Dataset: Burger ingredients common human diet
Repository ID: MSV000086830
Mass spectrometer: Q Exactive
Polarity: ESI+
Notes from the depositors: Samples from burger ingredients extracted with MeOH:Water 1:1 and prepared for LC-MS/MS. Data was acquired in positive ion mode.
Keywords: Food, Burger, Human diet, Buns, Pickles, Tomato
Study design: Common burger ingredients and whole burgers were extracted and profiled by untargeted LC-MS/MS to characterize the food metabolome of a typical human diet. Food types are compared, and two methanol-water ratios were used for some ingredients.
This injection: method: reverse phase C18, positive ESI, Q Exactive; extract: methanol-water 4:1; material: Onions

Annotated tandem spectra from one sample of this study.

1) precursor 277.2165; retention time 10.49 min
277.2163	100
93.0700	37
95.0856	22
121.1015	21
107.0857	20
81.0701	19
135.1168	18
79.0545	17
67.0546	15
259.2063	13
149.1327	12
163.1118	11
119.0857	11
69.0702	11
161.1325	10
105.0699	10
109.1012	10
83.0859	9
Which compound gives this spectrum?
Ion formula C18H29O2+; adduct and structure open.
Fragment ions: 67.0546 = C5H7+; 69.0702 = C5H9+; 79.0545 = C6H7+ (loss of C12H22O2); 81.0701 = C6H9+ (loss of C12H20O2); 83.0859 = C6H11+ (loss of C12H18O2); 93.0700 = C7H9+ (loss of C11H20O2); 95.0856 = C7H11+ (loss of C11H18O2); 105.0699 = C8H9+ (loss of C10H20O2); 107.0857 = C8H11+ (loss of C10H18O2); 109.1012 = C8H13+ (loss of C10H16O2); 119.0857 = C9H11+ (loss of C9H18O2); 121.1015 = C9H13+ (loss of C9H16O2); 135.1168 = C10H15+ (loss of C8H14O2); 149.1327 = C11H17+ (loss of C7H12O2); 161.1325 = C12H17+ (loss of C6H12O2); 163.1118 = C11H15O+ (loss of C7H14O); 259.2063 = C18H27O+ (loss of H2O); 277.2163 = C18H29O2+ precursor

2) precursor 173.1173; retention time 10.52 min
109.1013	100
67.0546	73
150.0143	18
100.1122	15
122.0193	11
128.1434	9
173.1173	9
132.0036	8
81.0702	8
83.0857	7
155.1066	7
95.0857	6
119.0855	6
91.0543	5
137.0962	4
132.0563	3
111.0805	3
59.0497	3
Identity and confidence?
C9H17O3+; most likely C9H16O3 as [M+H]+. No structure assigned.
Fragment ions: 67.0546 = C5H7+ (loss of C4H10O3); 81.0702 = C6H9+ (loss of C3H8O3); 83.0857 = C6H11+ (loss of C3H6O3); 91.0543 = C7H7+ (loss of C2H10O3); 95.0857 = C7H11+ (loss of C2H6O3); 109.1013 = C8H13+ (loss of CH2O2 + H2O); 119.0855 = C9H11+ (loss of 3 H2O); 137.0962 = C9H13O+ (loss of 2 H2O); 155.1066 = C9H15O2+ (loss of H2O); 173.1173 = C9H17O3+ precursor

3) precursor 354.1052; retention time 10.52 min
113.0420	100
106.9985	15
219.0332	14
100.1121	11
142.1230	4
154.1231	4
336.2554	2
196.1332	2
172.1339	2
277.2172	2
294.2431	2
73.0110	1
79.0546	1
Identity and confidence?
Unknown.

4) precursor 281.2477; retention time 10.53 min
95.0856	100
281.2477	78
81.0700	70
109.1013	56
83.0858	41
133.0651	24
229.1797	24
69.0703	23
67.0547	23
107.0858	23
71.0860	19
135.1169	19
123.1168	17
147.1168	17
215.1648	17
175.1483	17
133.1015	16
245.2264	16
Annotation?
Ion formula C18H33O2+; adduct and structure open. Likely class: Fatty Acyls.
Fragment ions: 67.0547 = C5H7+; 69.0703 = C5H9+; 71.0860 = C5H11+; 81.0700 = C6H9+; 83.0858 = C6H11+ (loss of C12H22O2); 95.0856 = C7H11+ (loss of C11H22O2); 107.0858 = C8H11+ (loss of C10H22O2); 109.1013 = C8H13+ (loss of C10H20O2); 123.1168 = C9H15+ (loss of C9H18O2); 133.1015 = C10H13+ (loss of C8H20O2); 135.1169 = C10H15+ (loss of C8H18O2); 147.1168 = C11H15+ (loss of C7H18O2); 245.2264 = C18H29+ (loss of 2 H2O); 281.2477 = C18H33O2+ precursor

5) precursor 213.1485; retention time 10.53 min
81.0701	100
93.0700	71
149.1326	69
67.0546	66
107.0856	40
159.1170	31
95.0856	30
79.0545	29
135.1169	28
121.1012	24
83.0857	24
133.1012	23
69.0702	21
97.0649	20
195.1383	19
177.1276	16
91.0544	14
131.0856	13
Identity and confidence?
Ion formula C12H21O3+; adduct and structure open.
Fragment ions: 67.0546 = C5H7+ (loss of C7H14O3); 69.0702 = C5H9+ (loss of C7H12O3); 79.0545 = C6H7+ (loss of C6H14O3); 81.0701 = C6H9+ (loss of C6H12O3); 83.0857 = C6H11+ (loss of C6H10O3); 91.0544 = C7H7+ (loss of C5H14O3); 93.0700 = C7H9+ (loss of C5H12O3); 95.0856 = C7H11+ (loss of C5H10O3); 97.0649 = C6H9O+ (loss of C6H12O2); 107.0856 = C8H11+ (loss of C4H10O3); 121.1012 = C9H13+ (loss of C3H8O3); 131.0856 = C10H11+ (loss of C2H10O3); 133.1012 = C10H13+ (loss of C2H8O3); 135.1169 = C10H15+ (loss of C2H6O3); 149.1326 = C11H17+ (loss of CH2O2 + H2O); 159.1170 = C12H15+ (loss of 3 H2O); 177.1276 = C12H17O+ (loss of 2 H2O); 195.1383 = C12H19O2+ (loss of H2O)

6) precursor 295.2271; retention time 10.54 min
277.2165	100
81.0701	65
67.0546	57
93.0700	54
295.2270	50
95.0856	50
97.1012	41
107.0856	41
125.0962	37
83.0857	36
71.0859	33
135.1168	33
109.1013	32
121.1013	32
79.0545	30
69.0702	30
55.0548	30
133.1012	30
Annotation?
Ion formula C18H31O3+; adduct and structure open.
Fragment ions: 55.0548 = C4H7+; 67.0546 = C5H7+; 69.0702 = C5H9+; 71.0859 = C5H11+; 79.0545 = C6H7+; 81.0701 = C6H9+; 83.0857 = C6H11+; 93.0700 = C7H9+; 95.0856 = C7H11+; 97.1012 = C7H13+ (loss of C11H18O3); 107.0856 = C8H11+ (loss of C10H20O3); 109.1013 = C8H13+ (loss of C10H18O3); 121.1013 = C9H13+ (loss of C9H18O3); 125.0962 = C8H13O+ (loss of C10H18O2); 133.1012 = C10H13+ (loss of C8H18O3); 135.1168 = C10H15+ (loss of C8H16O3); 277.2165 = C18H29O2+ (loss of H2O); 295.2270 = C18H31O3+ precursor

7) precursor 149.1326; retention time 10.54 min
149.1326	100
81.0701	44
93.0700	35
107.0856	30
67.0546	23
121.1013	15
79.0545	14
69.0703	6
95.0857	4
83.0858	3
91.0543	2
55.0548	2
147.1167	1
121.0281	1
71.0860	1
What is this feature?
Ion formula C11H17+; adduct and structure open.
Fragment ions: 55.0548 = C4H7+ (loss of C7H10); 67.0546 = C5H7+ (loss of C6H10); 69.0703 = C5H9+ (loss of C6H8); 79.0545 = C6H7+ (loss of C5H10); 81.0701 = C6H9+ (loss of C5H8); 83.0858 = C6H11+ (loss of C5H6); 91.0543 = C7H7+ (loss of C4H10); 93.0700 = C7H9+ (loss of C4H8); 95.0857 = C7H11+ (loss of C4H6); 107.0856 = C8H11+ (loss of C3H6); 121.1013 = C9H13+ (loss of C2H4); 149.1326 = C11H17+ precursor

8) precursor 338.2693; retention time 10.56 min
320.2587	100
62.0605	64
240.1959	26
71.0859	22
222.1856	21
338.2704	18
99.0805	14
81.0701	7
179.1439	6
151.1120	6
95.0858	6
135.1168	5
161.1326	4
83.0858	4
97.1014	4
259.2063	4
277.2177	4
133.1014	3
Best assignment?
Ion formula C20H36NO3+; adduct and structure open.
Fragment ions: 62.0605 = C2H8NO+; 71.0859 = C5H11+; 81.0701 = C6H9+; 95.0858 = C7H11+; 99.0805 = C6H11O+; 135.1168 = C10H15+; 151.1120 = C10H15O+ (loss of C10H21NO2); 161.1326 = C12H17+ (loss of C8H19NO3); 179.1439 = C12H19O+ (loss of C8H17NO2); 222.1856 = C14H24NO+ (loss of C6H12O2); 240.1959 = C14H26NO2+ (loss of C6H10O); 320.2587 = C20H34NO2+ (loss of H2O); 338.2704 = C20H36NO3+ precursor

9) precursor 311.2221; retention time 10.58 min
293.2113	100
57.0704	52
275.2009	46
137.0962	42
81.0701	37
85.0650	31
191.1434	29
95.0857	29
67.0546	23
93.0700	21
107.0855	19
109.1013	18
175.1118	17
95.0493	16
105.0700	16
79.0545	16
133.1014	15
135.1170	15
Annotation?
Ion formula C18H31O4+; adduct and structure open.
Fragment ions: 57.0704 = C4H9+; 67.0546 = C5H7+; 79.0545 = C6H7+; 81.0701 = C6H9+; 85.0650 = C5H9O+; 93.0700 = C7H9+; 95.0493 = C6H7O+; 95.0857 = C7H11+; 105.0700 = C8H9+; 107.0855 = C8H11+; 109.1013 = C8H13+; 133.1014 = C10H13+ (loss of C8H18O4); 135.1170 = C10H15+ (loss of C8H16O4); 137.0962 = C9H13O+ (loss of C9H18O3); 191.1434 = C13H19O+ (loss of C5H12O3); 275.2009 = C18H27O2+ (loss of 2 H2O); 293.2113 = C18H29O3+ (loss of H2O)

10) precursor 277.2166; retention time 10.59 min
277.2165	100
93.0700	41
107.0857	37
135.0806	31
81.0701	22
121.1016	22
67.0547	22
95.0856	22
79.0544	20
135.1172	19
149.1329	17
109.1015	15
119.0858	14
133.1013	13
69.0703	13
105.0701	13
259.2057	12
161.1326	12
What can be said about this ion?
Ion formula C18H29O2+; adduct and structure open.
Fragment ions: 67.0547 = C5H7+; 69.0703 = C5H9+; 79.0544 = C6H7+ (loss of C12H22O2); 81.0701 = C6H9+ (loss of C12H20O2); 93.0700 = C7H9+ (loss of C11H20O2); 95.0856 = C7H11+ (loss of C11H18O2); 105.0701 = C8H9+ (loss of C10H20O2); 107.0857 = C8H11+ (loss of C10H18O2); 109.1015 = C8H13+ (loss of C10H16O2); 119.0858 = C9H11+ (loss of C9H18O2); 121.1016 = C9H13+ (loss of C9H16O2); 133.1013 = C10H13+ (loss of C8H16O2); 135.0806 = C9H11O+ (loss of C9H18O); 135.1172 = C10H15+ (loss of C8H14O2); 149.1329 = C11H17+ (loss of C7H12O2); 161.1326 = C12H17+ (loss of C6H12O2); 259.2057 = C18H27O+ (loss of H2O); 277.2165 = C18H29O2+ precursor

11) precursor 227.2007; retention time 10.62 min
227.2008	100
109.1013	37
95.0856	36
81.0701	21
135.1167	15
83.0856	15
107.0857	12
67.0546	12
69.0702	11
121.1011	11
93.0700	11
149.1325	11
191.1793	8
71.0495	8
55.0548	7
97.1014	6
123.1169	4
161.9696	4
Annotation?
C14H27O2+; most likely C14H26O2 as [M+H]+. No structure assigned.
Structure candidates for C14H26O2 [M+H]+, most likely first: oxacyclopentadecan-8-one, O=C1CCCCCCCOCCCCCC1: 0.06; 14-hydroxytetradec-9-en-2-one, CC(=O)CCCCCCC=CCCCCO: 0.05; tetradeca-5,9-diene-1,14-diol, OCCCCC=CCCC=CCCCCO: 0.04; not listed: 0.85
Fragment ions: 55.0548 = C4H7+ (loss of C10H20O2); 67.0546 = C5H7+ (loss of C9H20O2); 69.0702 = C5H9+ (loss of C9H18O2); 71.0495 = C4H7O+ (loss of C10H20O); 81.0701 = C6H9+ (loss of C8H18O2); 83.0856 = C6H11+ (loss of C8H16O2); 93.0700 = C7H9+ (loss of C7H18O2); 95.0856 = C7H11+ (loss of C7H16O2); 97.1014 = C7H13+ (loss of C7H14O2); 107.0857 = C8H11+ (loss of C6H16O2); 109.1013 = C8H13+ (loss of C6H14O2); 121.1011 = C9H13+ (loss of C5H14O2); 123.1169 = C9H15+ (loss of C5H12O2); 149.1325 = C11H17+ (loss of C3H10O2); 191.1793 = C14H23+ (loss of 2 H2O); 227.2008 = C14H27O2+ precursor

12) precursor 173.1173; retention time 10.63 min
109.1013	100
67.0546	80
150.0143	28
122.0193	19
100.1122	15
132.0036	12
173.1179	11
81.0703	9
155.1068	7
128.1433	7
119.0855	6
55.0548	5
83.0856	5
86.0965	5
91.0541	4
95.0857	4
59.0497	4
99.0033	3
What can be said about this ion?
C9H17O3+; most likely C9H16O3 as [M+H]+. No structure assigned.
Structure candidates for C9H16O3 [M+H]+, most likely first: FA 9:1+1O, O=CCCCCCCCC(=O)O: 0.11; not listed: 0.89
Fragment ions: 55.0548 = C4H7+ (loss of C5H10O3); 67.0546 = C5H7+ (loss of C4H10O3); 81.0703 = C6H9+ (loss of C3H8O3); 83.0856 = C6H11+ (loss of C3H6O3); 91.0541 = C7H7+ (loss of C2H10O3); 109.1013 = C8H13+ (loss of CH2O2 + H2O); 119.0855 = C9H11+ (loss of 3 H2O); 155.1068 = C9H15O2+ (loss of H2O); 173.1179 = C9H17O3+ precursor

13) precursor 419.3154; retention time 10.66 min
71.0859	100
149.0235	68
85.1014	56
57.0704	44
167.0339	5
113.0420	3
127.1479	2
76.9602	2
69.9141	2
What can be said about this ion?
Level 4: C26H43O4+.
Fragment ions: 57.0704 = C4H9+; 71.0859 = C5H11+; 85.1014 = C6H13+; 149.0235 = C8H5O3+; 167.0339 = C8H7O4+

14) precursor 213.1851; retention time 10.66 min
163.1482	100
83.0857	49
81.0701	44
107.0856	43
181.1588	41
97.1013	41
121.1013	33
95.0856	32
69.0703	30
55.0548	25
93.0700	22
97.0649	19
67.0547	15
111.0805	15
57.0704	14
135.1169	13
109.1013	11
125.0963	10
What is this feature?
Ion formula C13H25O2+; adduct and structure open.
Fragment ions: 55.0548 = C4H7+ (loss of C9H18O2); 57.0704 = C4H9+ (loss of C9H16O2); 67.0547 = C5H7+ (loss of C8H18O2); 69.0703 = C5H9+ (loss of C8H16O2); 81.0701 = C6H9+ (loss of C7H16O2); 83.0857 = C6H11+ (loss of C7H14O2); 93.0700 = C7H9+ (loss of C6H16O2); 95.0856 = C7H11+ (loss of C6H14O2); 97.0649 = C6H9O+ (loss of C7H16O); 97.1013 = C7H13+ (loss of C6H12O2); 107.0856 = C8H11+ (loss of C5H14O2); 109.1013 = C8H13+ (loss of C5H12O2); 111.0805 = C7H11O+ (loss of C6H14O); 125.0963 = C8H13O+ (loss of C5H12O); 135.1169 = C10H15+ (loss of C3H10O2); 163.1482 = C12H19+ (loss of CH6O2); 181.1588 = C12H21O+ (loss of CH4O)

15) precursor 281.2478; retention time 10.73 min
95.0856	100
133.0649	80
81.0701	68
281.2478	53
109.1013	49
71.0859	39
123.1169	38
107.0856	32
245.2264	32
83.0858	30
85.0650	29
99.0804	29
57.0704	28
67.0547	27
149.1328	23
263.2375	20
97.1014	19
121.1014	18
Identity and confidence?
Ion formula C18H33O2+; adduct and structure open.
Fragment ions: 57.0704 = C4H9+; 67.0547 = C5H7+; 71.0859 = C5H11+; 81.0701 = C6H9+; 83.0858 = C6H11+ (loss of C12H22O2); 85.0650 = C5H9O+ (loss of C13H24O); 95.0856 = C7H11+ (loss of C11H22O2); 97.1014 = C7H13+ (loss of C11H20O2); 99.0804 = C6H11O+ (loss of C12H22O); 107.0856 = C8H11+ (loss of C10H22O2); 109.1013 = C8H13+ (loss of C10H20O2); 121.1014 = C9H13+ (loss of C9H20O2); 123.1169 = C9H15+ (loss of C9H18O2); 149.1328 = C11H17+ (loss of C7H16O2); 245.2264 = C18H29+ (loss of 2 H2O); 263.2375 = C18H31O+ (loss of H2O); 281.2478 = C18H33O2+ precursor

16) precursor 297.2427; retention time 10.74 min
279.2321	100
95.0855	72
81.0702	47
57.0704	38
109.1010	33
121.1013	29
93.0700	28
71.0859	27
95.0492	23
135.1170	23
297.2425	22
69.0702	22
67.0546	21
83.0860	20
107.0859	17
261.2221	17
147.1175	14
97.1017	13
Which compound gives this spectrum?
Ion formula C18H33O3+; adduct and structure open.
Fragment ions: 57.0704 = C4H9+; 67.0546 = C5H7+; 69.0702 = C5H9+; 71.0859 = C5H11+; 81.0702 = C6H9+; 83.0860 = C6H11+; 93.0700 = C7H9+; 95.0492 = C6H7O+; 95.0855 = C7H11+; 97.1017 = C7H13+; 107.0859 = C8H11+ (loss of C10H22O3); 109.1010 = C8H13+ (loss of C10H20O3); 121.1013 = C9H13+ (loss of C9H20O3); 135.1170 = C10H15+ (loss of C8H18O3); 147.1175 = C11H15+ (loss of C7H18O3); 261.2221 = C18H29O+ (loss of 2 H2O); 279.2321 = C18H31O2+ (loss of H2O); 297.2425 = C18H33O3+ precursor

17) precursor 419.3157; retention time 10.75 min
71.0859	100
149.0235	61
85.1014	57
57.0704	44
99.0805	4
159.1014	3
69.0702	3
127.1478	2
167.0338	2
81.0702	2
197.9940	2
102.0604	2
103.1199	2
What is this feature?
Precursor ion composition C26H43O4+; no structure assigned.
Fragment ions: 57.0704 = C4H9+; 71.0859 = C5H11+; 85.1014 = C6H13+; 99.0805 = C6H11O+; 149.0235 = C8H5O3+

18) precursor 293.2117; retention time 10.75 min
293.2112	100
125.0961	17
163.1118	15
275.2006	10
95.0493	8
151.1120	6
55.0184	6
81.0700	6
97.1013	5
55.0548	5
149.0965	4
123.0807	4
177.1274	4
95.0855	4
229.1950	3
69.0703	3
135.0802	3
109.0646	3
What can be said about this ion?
Ion formula C18H29O3+; adduct and structure open.
Fragment ions: 55.0184 = C3H3O+; 55.0548 = C4H7+; 69.0703 = C5H9+; 81.0700 = C6H9+; 95.0493 = C6H7O+ (loss of C12H22O2); 95.0855 = C7H11+ (loss of C11H18O3); 97.1013 = C7H13+ (loss of C11H16O3); 109.0646 = C7H9O+ (loss of C11H20O2); 123.0807 = C8H11O+ (loss of C10H18O2); 125.0961 = C8H13O+ (loss of C10H16O2); 135.0802 = C9H11O+ (loss of C9H18O2); 149.0965 = C10H13O+ (loss of C8H16O2); 151.1120 = C10H15O+ (loss of C8H14O2); 163.1118 = C11H15O+ (loss of C7H14O2); 177.1274 = C12H17O+ (loss of C6H12O2); 229.1950 = C17H25+ (loss of CH2O2 + H2O); 275.2006 = C18H27O2+ (loss of H2O); 293.2112 = C18H29O3+ precursor

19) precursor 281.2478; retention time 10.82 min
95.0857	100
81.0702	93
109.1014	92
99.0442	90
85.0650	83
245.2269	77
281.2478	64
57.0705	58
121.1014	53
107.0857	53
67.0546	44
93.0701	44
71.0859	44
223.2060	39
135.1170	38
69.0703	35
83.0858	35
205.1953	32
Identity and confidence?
Ion formula C18H33O2+; adduct and structure open.
Fragment ions: 57.0705 = C4H9+; 67.0546 = C5H7+; 69.0703 = C5H9+; 71.0859 = C5H11+; 81.0702 = C6H9+; 83.0858 = C6H11+ (loss of C12H22O2); 85.0650 = C5H9O+ (loss of C13H24O); 93.0701 = C7H9+ (loss of C11H24O2); 95.0857 = C7H11+ (loss of C11H22O2); 99.0442 = C5H7O2+ (loss of C13H26); 107.0857 = C8H11+ (loss of C10H22O2); 109.1014 = C8H13+ (loss of C10H20O2); 121.1014 = C9H13+ (loss of C9H20O2); 135.1170 = C10H15+ (loss of C8H18O2); 205.1953 = C15H25+ (loss of C3H8O2); 223.2060 = C15H27O+ (loss of C3H6O); 245.2269 = C18H29+ (loss of 2 H2O); 281.2478 = C18H33O2+ precursor

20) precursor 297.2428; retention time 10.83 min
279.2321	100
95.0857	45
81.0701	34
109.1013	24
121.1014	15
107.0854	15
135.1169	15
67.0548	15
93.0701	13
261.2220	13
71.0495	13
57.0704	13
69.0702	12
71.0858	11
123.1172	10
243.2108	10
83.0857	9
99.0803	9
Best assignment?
Ion formula C18H33O3+; adduct and structure open.
Fragment ions: 57.0704 = C4H9+; 67.0548 = C5H7+; 69.0702 = C5H9+; 71.0495 = C4H7O+; 71.0858 = C5H11+; 81.0701 = C6H9+; 83.0857 = C6H11+; 93.0701 = C7H9+; 95.0857 = C7H11+; 99.0803 = C6H11O+ (loss of C12H22O2); 107.0854 = C8H11+ (loss of C10H22O3); 109.1013 = C8H13+ (loss of C10H20O3); 121.1014 = C9H13+ (loss of C9H20O3); 123.1172 = C9H15+ (loss of C9H18O3); 135.1169 = C10H15+ (loss of C8H18O3); 243.2108 = C18H27+ (loss of 3 H2O); 261.2220 = C18H29O+ (loss of 2 H2O); 279.2321 = C18H31O2+ (loss of H2O)

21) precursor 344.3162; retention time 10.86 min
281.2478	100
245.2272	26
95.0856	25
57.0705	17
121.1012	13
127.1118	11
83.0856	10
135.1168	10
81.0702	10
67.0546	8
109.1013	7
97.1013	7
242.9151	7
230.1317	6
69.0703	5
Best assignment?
C20H42NO3+; most likely C20H38O3 as [M+NH4]+. No structure assigned.
Fragment ions: 57.0705 = C4H9+; 67.0546 = C5H7+; 69.0703 = C5H9+; 81.0702 = C6H9+; 83.0856 = C6H11+; 95.0856 = C7H11+; 97.1013 = C7H13+; 109.1013 = C8H13+; 121.1012 = C9H13+; 127.1118 = C8H15O+; 135.1168 = C10H15+; 245.2272 = C18H29+ (loss of C2H13NO3); 281.2478 = C18H33O2+ (loss of C2H9NO)

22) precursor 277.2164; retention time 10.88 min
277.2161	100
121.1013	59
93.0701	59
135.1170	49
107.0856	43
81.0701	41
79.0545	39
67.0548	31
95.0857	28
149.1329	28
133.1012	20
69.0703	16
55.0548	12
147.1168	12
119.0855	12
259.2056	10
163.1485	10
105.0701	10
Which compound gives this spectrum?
[M+H-H2O]+ of FA 18:3;O, C18H30O3; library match, given at the level the spectrum supports. Only the carbons, unsaturation and extra oxygens of the chain are known. Class: fatty acid.
Fragment ions: 55.0548 = C4H7+; 67.0548 = C5H7+; 69.0703 = C5H9+; 79.0545 = C6H7+ (loss of C12H22O2); 81.0701 = C6H9+ (loss of C12H20O2); 93.0701 = C7H9+ (loss of C11H20O2); 95.0857 = C7H11+ (loss of C11H18O2); 105.0701 = C8H9+ (loss of C10H20O2); 107.0856 = C8H11+ (loss of C10H18O2); 119.0855 = C9H11+ (loss of C9H18O2); 121.1013 = C9H13+ (loss of C9H16O2); 133.1012 = C10H13+ (loss of C8H16O2); 135.1170 = C10H15+ (loss of C8H14O2); 147.1168 = C11H15+ (loss of C7H14O2); 149.1329 = C11H17+ (loss of C7H12O2); 163.1485 = C12H19+ (loss of C6H10O2); 277.2161 = C18H29O2+ precursor

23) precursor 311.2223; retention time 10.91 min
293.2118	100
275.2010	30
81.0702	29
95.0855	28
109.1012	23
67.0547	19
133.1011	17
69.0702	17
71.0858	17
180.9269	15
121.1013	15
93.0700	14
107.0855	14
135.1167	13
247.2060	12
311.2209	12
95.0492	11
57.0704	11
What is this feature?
Ion formula C18H31O4+; adduct and structure open.
Fragment ions: 57.0704 = C4H9+; 67.0547 = C5H7+; 69.0702 = C5H9+; 71.0858 = C5H11+; 81.0702 = C6H9+; 93.0700 = C7H9+; 95.0492 = C6H7O+; 95.0855 = C7H11+; 107.0855 = C8H11+; 109.1012 = C8H13+; 121.1013 = C9H13+ (loss of C9H18O4); 133.1011 = C10H13+ (loss of C8H18O4); 135.1167 = C10H15+ (loss of C8H16O4); 247.2060 = C17H27O+ (loss of CH2O2 + H2O); 275.2010 = C18H27O2+ (loss of 2 H2O); 293.2118 = C18H29O3+ (loss of H2O); 311.2209 = C18H31O4+ precursor

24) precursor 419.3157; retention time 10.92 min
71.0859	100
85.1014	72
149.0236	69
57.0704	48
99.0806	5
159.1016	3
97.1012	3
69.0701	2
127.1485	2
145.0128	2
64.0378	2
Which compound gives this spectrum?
The ion is best explained as C26H43O4+.
Fragment ions: 57.0704 = C4H9+; 71.0859 = C5H11+; 85.1014 = C6H13+; 99.0806 = C6H11O+; 149.0236 = C8H5O3+

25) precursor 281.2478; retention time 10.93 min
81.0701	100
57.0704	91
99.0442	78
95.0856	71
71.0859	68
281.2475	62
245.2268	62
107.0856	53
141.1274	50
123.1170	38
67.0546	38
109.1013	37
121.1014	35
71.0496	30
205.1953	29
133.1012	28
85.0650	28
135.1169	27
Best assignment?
Ion formula C18H33O2+; adduct and structure open.
Fragment ions: 57.0704 = C4H9+; 67.0546 = C5H7+; 71.0496 = C4H7O+; 71.0859 = C5H11+; 81.0701 = C6H9+; 85.0650 = C5H9O+ (loss of C13H24O); 95.0856 = C7H11+ (loss of C11H22O2); 99.0442 = C5H7O2+ (loss of C13H26); 107.0856 = C8H11+ (loss of C10H22O2); 109.1013 = C8H13+ (loss of C10H20O2); 121.1014 = C9H13+ (loss of C9H20O2); 123.1170 = C9H15+ (loss of C9H18O2); 133.1012 = C10H13+ (loss of C8H20O2); 135.1169 = C10H15+ (loss of C8H18O2); 141.1274 = C9H17O+ (loss of C9H16O); 205.1953 = C15H25+ (loss of C3H8O2); 245.2268 = C18H29+ (loss of 2 H2O); 281.2475 = C18H33O2+ precursor

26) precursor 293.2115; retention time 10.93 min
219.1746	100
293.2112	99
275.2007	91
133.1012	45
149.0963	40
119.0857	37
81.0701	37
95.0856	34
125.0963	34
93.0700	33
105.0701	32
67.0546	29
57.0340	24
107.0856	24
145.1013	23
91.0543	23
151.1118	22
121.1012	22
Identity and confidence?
Ion formula C18H29O3+; adduct and structure open.
Fragment ions: 57.0340 = C3H5O+; 67.0546 = C5H7+; 81.0701 = C6H9+; 91.0543 = C7H7+; 93.0700 = C7H9+; 95.0856 = C7H11+ (loss of C11H18O3); 105.0701 = C8H9+ (loss of C10H20O3); 107.0856 = C8H11+ (loss of C10H18O3); 119.0857 = C9H11+ (loss of C9H18O3); 121.1012 = C9H13+ (loss of C9H16O3); 125.0963 = C8H13O+ (loss of C10H16O2); 133.1012 = C10H13+ (loss of C8H16O3); 145.1013 = C11H13+ (loss of C7H16O3); 149.0963 = C10H13O+ (loss of C8H16O2); 151.1118 = C10H15O+ (loss of C8H14O2); 219.1746 = C15H23O+ (loss of C3H6O2); 275.2007 = C18H27O2+ (loss of H2O); 293.2112 = C18H29O3+ precursor

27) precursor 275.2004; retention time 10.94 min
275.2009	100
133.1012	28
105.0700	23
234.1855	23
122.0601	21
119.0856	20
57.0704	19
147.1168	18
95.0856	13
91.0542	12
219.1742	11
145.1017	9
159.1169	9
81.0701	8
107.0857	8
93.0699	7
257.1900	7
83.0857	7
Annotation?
Ion formula C18H27O2+; adduct and structure open. Likely class: Fatty Acyls.
Fragment ions: 57.0704 = C4H9+; 81.0701 = C6H9+ (loss of C12H18O2); 83.0857 = C6H11+ (loss of C12H16O2); 91.0542 = C7H7+ (loss of C11H20O2); 93.0699 = C7H9+ (loss of C11H18O2); 95.0856 = C7H11+ (loss of C11H16O2); 105.0700 = C8H9+ (loss of C10H18O2); 107.0857 = C8H11+ (loss of C10H16O2); 119.0856 = C9H11+ (loss of C9H16O2); 133.1012 = C10H13+ (loss of C8H14O2); 145.1017 = C11H13+ (loss of C7H14O2); 147.1168 = C11H15+ (loss of C7H12O2); 159.1169 = C12H15+ (loss of C6H12O2); 219.1742 = C15H23O+ (loss of C3H4O); 257.1900 = C18H25O+ (loss of H2O); 275.2009 = C18H27O2+ precursor

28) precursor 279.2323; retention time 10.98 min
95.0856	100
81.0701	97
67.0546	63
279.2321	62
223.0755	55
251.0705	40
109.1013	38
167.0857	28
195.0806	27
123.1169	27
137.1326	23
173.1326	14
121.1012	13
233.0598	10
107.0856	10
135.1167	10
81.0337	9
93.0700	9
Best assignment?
Ion formula C18H31O2+; adduct and structure open.
Fragment ions: 67.0546 = C5H7+; 81.0337 = C5H5O+ (loss of C13H26O); 81.0701 = C6H9+ (loss of C12H22O2); 93.0700 = C7H9+ (loss of C11H22O2); 95.0856 = C7H11+ (loss of C11H20O2); 107.0856 = C8H11+ (loss of C10H20O2); 109.1013 = C8H13+ (loss of C10H18O2); 121.1012 = C9H13+ (loss of C9H18O2); 123.1169 = C9H15+ (loss of C9H16O2); 135.1167 = C10H15+ (loss of C8H16O2); 137.1326 = C10H17+ (loss of C8H14O2); 279.2321 = C18H31O2+ precursor

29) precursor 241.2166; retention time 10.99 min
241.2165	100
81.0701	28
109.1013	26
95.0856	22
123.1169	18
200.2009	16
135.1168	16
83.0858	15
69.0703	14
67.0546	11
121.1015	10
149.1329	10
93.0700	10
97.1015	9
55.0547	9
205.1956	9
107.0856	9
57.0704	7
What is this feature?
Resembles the [M+H]+ spectrum of FA 16:1 (m/z 255.2319); the precursor differs by -CH2. Ion C15H29O2+, neutral C15H28O2. Suggests one CH2 fewer (demethylated form or lower homolog). Treat the relationship as a lead only.
Fragment ions: 55.0547 = C4H7+ (loss of C11H22O2); 57.0704 = C4H9+ (loss of C11H20O2); 67.0546 = C5H7+ (loss of C10H22O2); 69.0703 = C5H9+ (loss of C10H20O2); 81.0701 = C6H9+ (loss of C9H20O2); 83.0858 = C6H11+ (loss of C9H18O2); 93.0700 = C7H9+ (loss of C8H20O2); 95.0856 = C7H11+ (loss of C8H18O2); 97.1015 = C7H13+ (loss of C8H16O2); 107.0856 = C8H11+ (loss of C7H18O2); 109.1013 = C8H13+ (loss of C7H16O2); 121.1015 = C9H13+ (loss of C6H16O2); 123.1169 = C9H15+ (loss of C6H14O2); 241.2165 = C15H29O2+ precursor
